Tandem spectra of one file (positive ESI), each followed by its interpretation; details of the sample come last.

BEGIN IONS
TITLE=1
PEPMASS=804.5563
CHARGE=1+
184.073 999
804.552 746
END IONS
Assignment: Lipid PC 38:7 (C46H78NO8P, [M+H]+); chains and positions are not fixed.
Annotated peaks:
- 184.073 = C5H15NO4P+
- 804.552 = C46H79NO8P+ (precursor)

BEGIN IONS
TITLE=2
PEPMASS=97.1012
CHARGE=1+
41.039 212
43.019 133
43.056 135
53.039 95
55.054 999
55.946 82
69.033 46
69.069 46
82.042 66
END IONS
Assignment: Ion formula C7H13+; adduct and structure open.
Candidates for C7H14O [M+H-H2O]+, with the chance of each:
- 3-methylcyclohexan-1-ol, CC1CCCC(O)C1 0.06
- hept-1-en-3-ol, C=CC(O)CCCC 0.05
- 1-methylcyclohexanol, CC1(O)CCCCC1 0.05
- heptan-2-one, CCCCCC(C)=O 0.04
- none of these 0.80
Annotated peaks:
- 41.039 = C3H5+
- 53.039 = C4H5+
- 55.054 = C4H7+
- 69.069 = C5H9+

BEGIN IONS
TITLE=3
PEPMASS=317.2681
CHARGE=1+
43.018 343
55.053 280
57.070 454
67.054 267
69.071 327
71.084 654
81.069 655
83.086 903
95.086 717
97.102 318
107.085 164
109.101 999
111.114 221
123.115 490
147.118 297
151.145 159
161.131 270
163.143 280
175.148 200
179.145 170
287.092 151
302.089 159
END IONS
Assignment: C18H37O4+; most likely C18H36O4 as [M+H]+. No structure assigned.
Candidates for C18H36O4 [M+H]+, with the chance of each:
- 9,10-Dihydroxystearic acid, CCCCCCCCC(O)C(O)CCCCCCCC(=O)O 0.16
- none of these 0.84
Annotated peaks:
- 43.018 = C2H3O+
- 55.053 = C4H7+
- 57.070 = C4H9+
- 67.054 = C5H7+
- 69.071 = C5H9+
- 71.084 = C5H11+
- 81.069 = C6H9+
- 83.086 = C6H11+
- 95.086 = C7H11+
- 97.102 = C7H13+
- 107.085 = C8H11+
- 109.101 = C8H13+
- 123.115 = C9H15+
- 147.118 = C11H15+
- 161.131 = C12H17+

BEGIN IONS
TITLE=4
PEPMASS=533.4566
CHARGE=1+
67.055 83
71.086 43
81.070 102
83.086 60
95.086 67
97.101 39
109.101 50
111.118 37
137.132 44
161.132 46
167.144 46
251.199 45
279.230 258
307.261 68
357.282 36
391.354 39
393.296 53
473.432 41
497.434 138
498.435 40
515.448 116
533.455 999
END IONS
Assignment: Ion formula probably C34H61O4+.
Annotated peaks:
- 67.055 = C5H7+
- 71.086 = C5H11+
- 81.070 = C6H9+
- 83.086 = C6H11+
- 95.086 = C7H11+
- 97.101 = C7H13+
- 109.101 = C8H13+
- 137.132 = C10H17+
- 161.132 = C12H17+
- 167.144 = C11H19O+
- 251.199 = C16H27O2+
- 279.230 = C18H31O2+
- 307.261 = C20H35O2+
- 391.354 = C26H47O2+
- 473.432 = C32H57O2+
- 497.434 = C34H57O2+
- 515.448 = C34H59O3+
- 533.455 = C34H61O4+ (precursor)

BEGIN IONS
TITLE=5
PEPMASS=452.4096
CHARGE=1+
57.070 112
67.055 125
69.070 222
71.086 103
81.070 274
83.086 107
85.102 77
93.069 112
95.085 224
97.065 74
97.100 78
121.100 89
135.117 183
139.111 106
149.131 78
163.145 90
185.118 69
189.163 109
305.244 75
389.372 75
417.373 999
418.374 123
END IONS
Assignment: C28H54NO3+; most likely C28H50O3 as [M+NH4]+. No structure assigned.
Annotated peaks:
- 57.070 = C4H9+
- 67.055 = C5H7+
- 69.070 = C5H9+
- 71.086 = C5H11+
- 81.070 = C6H9+
- 83.086 = C6H11+
- 85.102 = C6H13+
- 93.069 = C7H9+
- 95.085 = C7H11+
- 97.065 = C6H9O+
- 97.100 = C7H13+
- 121.100 = C9H13+
- 135.117 = C10H15+
- 139.111 = C9H15O+
- 185.118 = C10H17O3+
- 189.163 = C14H21+
- 417.373 = C28H49O2+

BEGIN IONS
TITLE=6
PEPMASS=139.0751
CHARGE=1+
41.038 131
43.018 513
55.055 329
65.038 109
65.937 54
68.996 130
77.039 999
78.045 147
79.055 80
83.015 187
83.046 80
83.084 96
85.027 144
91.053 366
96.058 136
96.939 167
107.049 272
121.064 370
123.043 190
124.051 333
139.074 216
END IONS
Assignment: Ion formula C8H11O2+; adduct and structure open.
Annotated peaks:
- 41.038 = C3H5+
- 43.018 = C2H3O+
- 55.055 = C4H7+
- 65.038 = C5H5+
- 68.996 = C3HO2+
- 77.039 = C6H5+
- 79.055 = C6H7+
- 83.084 = C6H11+
- 91.053 = C7H7+
- 107.049 = C7H7O+
- 121.064 = C8H9O+
- 123.043 = C7H7O2+
- 139.074 = C8H11O2+ (precursor)

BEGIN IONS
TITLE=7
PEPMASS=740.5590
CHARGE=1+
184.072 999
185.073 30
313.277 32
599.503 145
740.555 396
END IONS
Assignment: Level 3: PC O-34:4 | C42H78NO7P | [M+H]+.
Annotated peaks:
- 184.072 = C5H15NO4P+
- 599.503 = C39H67O4+
- 740.555 = C42H79NO7P+ (precursor)

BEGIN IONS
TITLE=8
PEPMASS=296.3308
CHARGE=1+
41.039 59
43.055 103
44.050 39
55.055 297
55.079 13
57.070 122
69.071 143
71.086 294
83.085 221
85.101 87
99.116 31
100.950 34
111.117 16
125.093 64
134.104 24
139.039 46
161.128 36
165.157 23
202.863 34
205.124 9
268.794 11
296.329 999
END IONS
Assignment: C20H42N+; most likely C20H41N as [M+H]+. No structure assigned.
Candidates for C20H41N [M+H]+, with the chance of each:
- CCCCCCCCCCCCCCC1CCCC(C)N1 (in silico) 0.16
- N-ethenyloctadecan-1-amine, C=CNCCCCCCCCCCCCCCCCCC 0.04
- azacyclohenicosane, C1CCCCCCCCCCNCCCCCCCCC1 0.03
- 1-octadecylaziridine, CCCCCCCCCCCCCCCCCCN1CC1 0.03
- none of these 0.74
Annotated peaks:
- 41.039 = C3H5+
- 43.055 = C3H7+
- 44.050 = C2H6N+
- 55.055 = C4H7+
- 57.070 = C4H9+
- 69.071 = C5H9+
- 71.086 = C5H11+
- 83.085 = C6H11+
- 85.101 = C6H13+
- 99.116 = C7H15+
- 111.117 = C8H15+
- 296.329 = C20H42N+ (precursor)

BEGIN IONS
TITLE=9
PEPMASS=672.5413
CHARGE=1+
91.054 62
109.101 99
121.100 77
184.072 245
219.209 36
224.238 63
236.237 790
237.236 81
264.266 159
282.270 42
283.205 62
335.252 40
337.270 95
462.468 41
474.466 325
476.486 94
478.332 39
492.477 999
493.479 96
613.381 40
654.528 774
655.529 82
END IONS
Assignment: Ion C38H74NO8+; neutral C38H73NO8, RDBE 3; structure open.
Annotated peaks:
- 91.054 = C7H7+
- 109.101 = C8H13+
- 121.100 = C9H13+
- 224.238 = C15H30N+
- 236.237 = C16H30N+
- 264.266 = C18H34N+
- 283.205 = C20H27O+
- 462.468 = C31H60NO+
- 474.466 = C32H60NO+
- 492.477 = C32H62NO2+
- 654.528 = C38H72NO7+

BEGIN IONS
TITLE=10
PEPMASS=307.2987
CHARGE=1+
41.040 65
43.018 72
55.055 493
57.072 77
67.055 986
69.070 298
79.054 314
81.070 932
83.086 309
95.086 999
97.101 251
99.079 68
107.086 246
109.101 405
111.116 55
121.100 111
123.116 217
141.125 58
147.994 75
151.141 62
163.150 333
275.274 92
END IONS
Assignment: C21H39O+; most likely C21H38O as [M+H]+. No structure assigned.
Annotated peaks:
- 41.040 = C3H5+
- 43.018 = C2H3O+
- 55.055 = C4H7+
- 67.055 = C5H7+
- 69.070 = C5H9+
- 79.054 = C6H7+
- 81.070 = C6H9+
- 83.086 = C6H11+
- 95.086 = C7H11+
- 97.101 = C7H13+
- 107.086 = C8H11+
- 109.101 = C8H13+
- 111.116 = C8H15+
- 121.100 = C9H13+
- 123.116 = C9H15+
- 275.274 = C20H35+

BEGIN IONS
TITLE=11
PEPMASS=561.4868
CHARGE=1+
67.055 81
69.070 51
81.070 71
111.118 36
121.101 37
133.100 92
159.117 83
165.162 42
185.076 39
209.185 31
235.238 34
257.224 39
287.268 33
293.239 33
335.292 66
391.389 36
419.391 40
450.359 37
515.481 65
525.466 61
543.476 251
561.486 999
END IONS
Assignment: Ion formula C36H65O4+; adduct and structure open.
Annotated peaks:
- 69.070 = C5H9+
- 81.070 = C6H9+
- 111.118 = C8H15+
- 121.101 = C9H13+
- 133.100 = C10H13+
- 159.117 = C12H15+
- 257.224 = C19H29+
- 335.292 = C22H39O2+
- 515.481 = C35H63O2+
- 525.466 = C36H61O2+
- 543.476 = C36H63O3+
- 561.486 = C36H65O4+ (precursor)

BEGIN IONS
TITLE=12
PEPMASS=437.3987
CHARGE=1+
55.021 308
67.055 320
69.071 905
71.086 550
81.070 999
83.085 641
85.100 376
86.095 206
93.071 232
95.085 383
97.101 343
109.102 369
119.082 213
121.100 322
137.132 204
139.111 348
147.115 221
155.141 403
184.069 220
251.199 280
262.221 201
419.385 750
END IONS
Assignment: The ion is best explained as C28H53O3+.
Annotated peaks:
- 67.055 = C5H7+
- 69.071 = C5H9+
- 71.086 = C5H11+
- 81.070 = C6H9+
- 83.085 = C6H11+
- 93.071 = C7H9+
- 95.085 = C7H11+
- 97.101 = C7H13+
- 109.102 = C8H13+
- 121.100 = C9H13+
- 137.132 = C10H17+
- 139.111 = C9H15O+
- 251.199 = C16H27O2+
- 419.385 = C28H51O2+

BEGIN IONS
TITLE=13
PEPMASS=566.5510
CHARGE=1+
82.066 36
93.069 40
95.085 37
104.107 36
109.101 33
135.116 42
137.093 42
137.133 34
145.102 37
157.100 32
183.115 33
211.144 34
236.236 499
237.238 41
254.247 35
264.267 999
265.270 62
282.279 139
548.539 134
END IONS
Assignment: Cer 36:1;O2, C36H71NO3, [M+H]+; ceramide by its class-specific fragments.
Annotated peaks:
- 135.116 = C10H15+
- 236.236 = C16H30N+
- 264.267 = C18H34N+
- 282.279 = C18H36NO+
- 548.539 = C36H70NO2+

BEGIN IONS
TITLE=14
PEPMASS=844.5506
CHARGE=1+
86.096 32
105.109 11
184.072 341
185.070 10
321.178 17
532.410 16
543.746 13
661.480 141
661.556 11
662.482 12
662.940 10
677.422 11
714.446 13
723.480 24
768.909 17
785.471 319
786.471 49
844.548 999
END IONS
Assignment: Ion formula C46H80NNaO9P+; adduct and structure open. Class: Glycerophospholipids.
Annotated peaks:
- 86.096 = C5H12N+
- 785.471 = C43H71NaO9P+
- 786.471 = C42H70NNaO9P+
- 844.548 = C46H80NNaO9P+ (precursor)

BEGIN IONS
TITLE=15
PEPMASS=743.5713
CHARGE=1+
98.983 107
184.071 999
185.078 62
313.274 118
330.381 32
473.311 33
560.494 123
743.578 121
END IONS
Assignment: Unassigned.

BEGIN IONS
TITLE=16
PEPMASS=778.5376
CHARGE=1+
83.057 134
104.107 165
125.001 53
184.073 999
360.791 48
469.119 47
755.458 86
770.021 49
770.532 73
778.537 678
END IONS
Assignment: [M+H]+ of PC 36:6, C44H76NO8P (rule-based lipid annotation).
Annotated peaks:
- 104.107 = C5H14NO+
- 184.073 = C5H15NO4P+
- 778.537 = C44H77NO8P+ (precursor)

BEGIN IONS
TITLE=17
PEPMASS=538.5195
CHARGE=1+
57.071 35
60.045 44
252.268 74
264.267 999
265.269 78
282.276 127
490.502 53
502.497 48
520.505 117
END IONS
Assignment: Fragments are those of a ceramide. Mass fits Cer 18:1;O2/16:0, C34H67NO3, as [M+H]+.
Annotated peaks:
- 60.045 = C2H6NO+
- 252.268 = C17H34N+
- 264.267 = C18H34N+
- 502.497 = C34H64NO+
- 520.505 = C34H66NO2+

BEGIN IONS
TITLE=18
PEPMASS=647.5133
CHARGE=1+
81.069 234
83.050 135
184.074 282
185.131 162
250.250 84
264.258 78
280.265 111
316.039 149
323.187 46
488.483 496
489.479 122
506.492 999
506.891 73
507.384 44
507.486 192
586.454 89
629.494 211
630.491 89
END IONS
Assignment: Ion formula C35H72N2O6P+; adduct and structure open. Class: Organic phosphoric acids and derivatives.
Annotated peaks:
- 81.069 = C6H9+
- 83.050 = C5H7O+
- 185.131 = C14H17+
- 280.265 = C18H34NO+
- 488.483 = C33H62NO+
- 506.492 = C33H64NO2+
- 507.384 = C27H56O6P+
- 507.486 = C32H63N2O2+
- 586.454 = C33H65NO5P+

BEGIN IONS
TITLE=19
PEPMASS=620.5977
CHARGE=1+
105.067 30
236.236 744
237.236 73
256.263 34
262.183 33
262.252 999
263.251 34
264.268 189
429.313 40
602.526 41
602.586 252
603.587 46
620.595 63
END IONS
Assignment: C40H78NO3+; most likely C40H77NO3 as [M+H]+. No structure assigned.
Annotated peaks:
- 236.236 = C16H30N+
- 262.252 = C18H32N+
- 264.268 = C18H34N+
- 602.586 = C40H76NO2+
- 620.595 = C40H78NO3+ (precursor)

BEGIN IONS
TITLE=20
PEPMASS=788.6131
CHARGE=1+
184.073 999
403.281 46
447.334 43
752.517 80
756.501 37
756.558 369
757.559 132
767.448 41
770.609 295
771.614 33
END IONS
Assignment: Lipid: PC 36:1 (C44H86NO8P, [M+H]+).
Annotated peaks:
- 184.073 = C5H15NO4P+
- 403.281 = C25H39O4+
- 770.609 = C44H85NO7P+

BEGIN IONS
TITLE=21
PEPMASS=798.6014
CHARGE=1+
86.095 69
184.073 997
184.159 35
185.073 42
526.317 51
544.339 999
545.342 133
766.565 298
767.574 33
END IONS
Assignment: Ion formula C45H85NO8P+; adduct and structure open. Class: Glycerophospholipids.
Annotated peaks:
- 86.095 = C5H12N+
- 184.073 = C5H15NO4P+
- 544.339 = C28H51NO7P+

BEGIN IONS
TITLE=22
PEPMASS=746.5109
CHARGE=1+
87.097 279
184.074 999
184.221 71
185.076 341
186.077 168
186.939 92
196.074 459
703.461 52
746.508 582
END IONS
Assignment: The ion is best explained as C43H73NO7P+.

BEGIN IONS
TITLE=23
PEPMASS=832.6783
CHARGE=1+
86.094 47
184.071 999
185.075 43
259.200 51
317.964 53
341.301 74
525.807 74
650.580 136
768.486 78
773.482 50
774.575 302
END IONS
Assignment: Lipid: PC 39:0 (C47H94NO8P, [M+H]+).
Annotated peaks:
- 650.580 = C37H81NO5P+

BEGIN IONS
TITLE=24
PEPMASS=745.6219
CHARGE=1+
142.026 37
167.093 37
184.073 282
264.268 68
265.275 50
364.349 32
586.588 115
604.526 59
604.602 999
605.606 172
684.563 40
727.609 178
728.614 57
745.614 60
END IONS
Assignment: Ion formula C42H86N2O6P+; adduct and structure open. Class: Organic phosphoric acids and derivatives.
Annotated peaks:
- 184.073 = C5H15NO4P+
- 264.268 = C18H34N+
- 586.588 = C40H76NO+
- 604.602 = C40H78NO2+
- 727.609 = C42H84N2O5P+
- 745.614 = C42H86N2O6P+ (precursor)

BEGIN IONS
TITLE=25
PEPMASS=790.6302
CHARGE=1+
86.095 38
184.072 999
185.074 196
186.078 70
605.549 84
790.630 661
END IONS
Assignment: Fragments are those of a phosphatidylcholine. Mass fits PC 36:0, C44H88NO8P, as [M+H]+.
Annotated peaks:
- 184.072 = C5H15NO4P+
- 605.549 = C39H73O4+
- 790.630 = C44H89NO8P+ (precursor)

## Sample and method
Organism: Homo sapiens
MS platform: 6545 Q-TOF LC/MS
Dataset: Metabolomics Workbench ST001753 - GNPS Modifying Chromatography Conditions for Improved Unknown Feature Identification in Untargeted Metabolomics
